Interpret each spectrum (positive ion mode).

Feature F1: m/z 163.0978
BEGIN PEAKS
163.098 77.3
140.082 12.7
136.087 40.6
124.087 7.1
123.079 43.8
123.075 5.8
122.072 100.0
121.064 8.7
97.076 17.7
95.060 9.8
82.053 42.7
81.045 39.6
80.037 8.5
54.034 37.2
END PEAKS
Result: The ion is C8H11N4+. Estimated probability 1.00. Retention 7.9 min.
Peaks: 163.098: C8H11N4+ precursor | 136.087: C7H10N3+ (HCN lost) | 124.087: C6H10N3+ (C2HN lost) | 123.079: C6H9N3+• | 122.072: C6H8N3+ (C2H3N lost) | 97.076: C5H9N2+ (C3H2N2 lost) | 95.060: C5H7N2+ (C3H4N2 lost) | 81.045: C4H5N2+ (C4H6N2 lost) | 54.034: C3H4N+

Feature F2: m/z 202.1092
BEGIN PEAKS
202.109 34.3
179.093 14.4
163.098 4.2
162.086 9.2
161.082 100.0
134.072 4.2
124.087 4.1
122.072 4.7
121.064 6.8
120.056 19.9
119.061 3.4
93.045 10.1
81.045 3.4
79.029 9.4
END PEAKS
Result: The ion is C10H12N5+. Estimated probability 0.99. Retention 7.9 min.
Peaks: 202.109: C10H12N5+ precursor | 163.098: C8H11N4+ (C2HN lost) | 161.082: C8H9N4+ (C2H3N lost) | 134.072: C7H8N3+ (C3H4N2 lost) | 124.087: C6H10N3+ (C4H2N2 lost) | 122.072: C6H8N3+ (C4H4N2 lost) | 120.056: C6H6N3+ (C4H6N2 lost) | 93.045: C5H5N2+ | 79.029: C4H3N2+

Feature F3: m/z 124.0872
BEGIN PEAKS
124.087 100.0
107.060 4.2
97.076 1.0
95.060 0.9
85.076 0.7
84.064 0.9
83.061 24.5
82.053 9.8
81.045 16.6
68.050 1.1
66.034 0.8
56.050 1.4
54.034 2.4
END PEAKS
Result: The ion is C6H10N3+. Estimated probability 1.00. Retention 8.0 min.
Peaks: 124.087: C6H10N3+ precursor | 107.060: C6H7N2+ (NH3 lost) | 97.076: C5H9N2+ (HCN lost) | 83.061: C4H7N2+ (C2H3N lost) | 81.045: C4H5N2+ (C2H5N lost) | 68.050: C4H6N+ (C2H4N2 lost) | 56.050: C3H6N+ (C3H4N2 lost) | 54.034: C3H4N+ (C3H6N2 lost)

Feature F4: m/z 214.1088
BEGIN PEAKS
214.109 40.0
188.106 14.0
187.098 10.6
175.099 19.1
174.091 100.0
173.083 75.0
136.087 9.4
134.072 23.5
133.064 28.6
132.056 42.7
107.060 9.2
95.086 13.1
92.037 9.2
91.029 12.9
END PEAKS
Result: The ion is C11H12N5+. Estimated probability 0.96. Retention 8.0 min.
Peaks: 214.109: C11H12N5+ precursor | 188.106: C10H12N4+• | 187.098: C10H11N4+ (HCN lost) | 175.099: C9H11N4+ (C2HN lost) | 174.091: C9H10N4+• | 173.083: C9H9N4+ (C2H3N lost) | 136.087: C7H10N3+ (C4H2N2 lost) | 134.072: C7H8N3+ (C4H4N2 lost) | 133.064: C7H7N3+• | 132.056: C7H6N3+ (C4H6N2 lost) | 107.060: C6H7N2+ | 91.029: C5H3N2+

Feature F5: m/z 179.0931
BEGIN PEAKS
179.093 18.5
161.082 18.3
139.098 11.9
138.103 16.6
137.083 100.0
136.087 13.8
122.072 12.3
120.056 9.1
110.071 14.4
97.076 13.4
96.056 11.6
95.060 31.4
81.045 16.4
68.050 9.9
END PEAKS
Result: The ion is C8H11N4O+. Estimated probability 0.96. Retention 8.0 min.
Peaks: 179.093: C8H11N4O+ precursor | 161.082: C8H9N4+ (H2O lost) | 137.083: C6H9N4+ (C2H2O lost) | 136.087: C7H10N3+ (HNCO lost) | 122.072: C6H8N3+ (C2H3NO lost) | 120.056: C6H6N3+ (C2H5NO lost) | 110.071: C5H8N3+ (C3H3NO lost) | 97.076: C5H9N2+ (C3H2N2O lost) | 96.056: C4H6N3+ (C4H5NO lost) | 95.060: C5H7N2+ (C3H4N2O lost) | 81.045: C4H5N2+ (C4H6N2O lost) | 68.050: C4H6N+

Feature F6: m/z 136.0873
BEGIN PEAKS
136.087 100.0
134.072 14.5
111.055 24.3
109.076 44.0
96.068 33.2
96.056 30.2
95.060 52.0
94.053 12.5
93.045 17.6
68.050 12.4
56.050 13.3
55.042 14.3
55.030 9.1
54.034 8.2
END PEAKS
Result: The ion is C7H10N3+. Estimated probability 0.94. Retention 8.0 min.
Peaks: 136.087: C7H10N3+ precursor | 109.076: C6H9N2+ (HCN lost) | 96.056: C4H6N3+ (C3H4 lost) | 95.060: C5H7N2+ (C2H3N lost) | 94.053: C5H6N2+• | 93.045: C5H5N2+ (C2H5N lost) | 68.050: C4H6N+ (C3H4N2 lost) | 56.050: C3H6N+ (C4H4N2 lost) | 55.030: C2H3N2+ (C5H7N lost) | 54.034: C3H4N+ (C4H6N2 lost)

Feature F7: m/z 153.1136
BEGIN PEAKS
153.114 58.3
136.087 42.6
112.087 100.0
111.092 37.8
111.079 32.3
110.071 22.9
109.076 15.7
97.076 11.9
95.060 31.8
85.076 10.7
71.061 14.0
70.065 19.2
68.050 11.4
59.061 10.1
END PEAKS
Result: The ion is C7H13N4+. Estimated probability 1.00. Retention 8.1 min.
Peaks: 153.114: C7H13N4+ precursor | 136.087: C7H10N3+ (NH3 lost) | 112.087: C5H10N3+ (C2H3N lost) | 111.092: C6H11N2+ (CH2N2 lost) | 110.071: C5H8N3+ (C2H5N lost) | 109.076: C6H9N2+ (CH4N2 lost) | 97.076: C5H9N2+ (C2H4N2 lost) | 95.060: C5H7N2+ (C2H6N2 lost) | 85.076: C4H9N2+ (C3H4N2 lost) | 71.061: C3H7N2+ (C4H6N2 lost) | 70.065: C4H8N+ (C3H5N3 lost) | 68.050: C4H6N+ (C3H7N3 lost) | 59.061: C2H7N2+ (C5H6N2 lost)

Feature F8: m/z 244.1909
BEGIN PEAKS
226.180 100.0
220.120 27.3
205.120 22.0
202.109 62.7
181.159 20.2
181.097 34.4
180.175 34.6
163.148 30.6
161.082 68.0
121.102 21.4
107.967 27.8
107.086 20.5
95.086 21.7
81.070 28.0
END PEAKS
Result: C13H26NO3+; most likely C13H25NO3 as [M+H]+. No structure assigned. Estimated probability 0.93. Retention 8.1 min.
Peaks: 226.180: C13H24NO2+ (H2O lost) | 181.159: C12H21O+ (CH5NO2 lost) | 180.175: C12H22N+ (CH2O2 + H2O lost) | 163.148: C12H19+ (CH7NO3 lost) | 121.102: C9H13+ | 107.086: C8H11+ | 95.086: C7H11+ | 81.070: C6H9+

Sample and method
Run details: a blank or control run
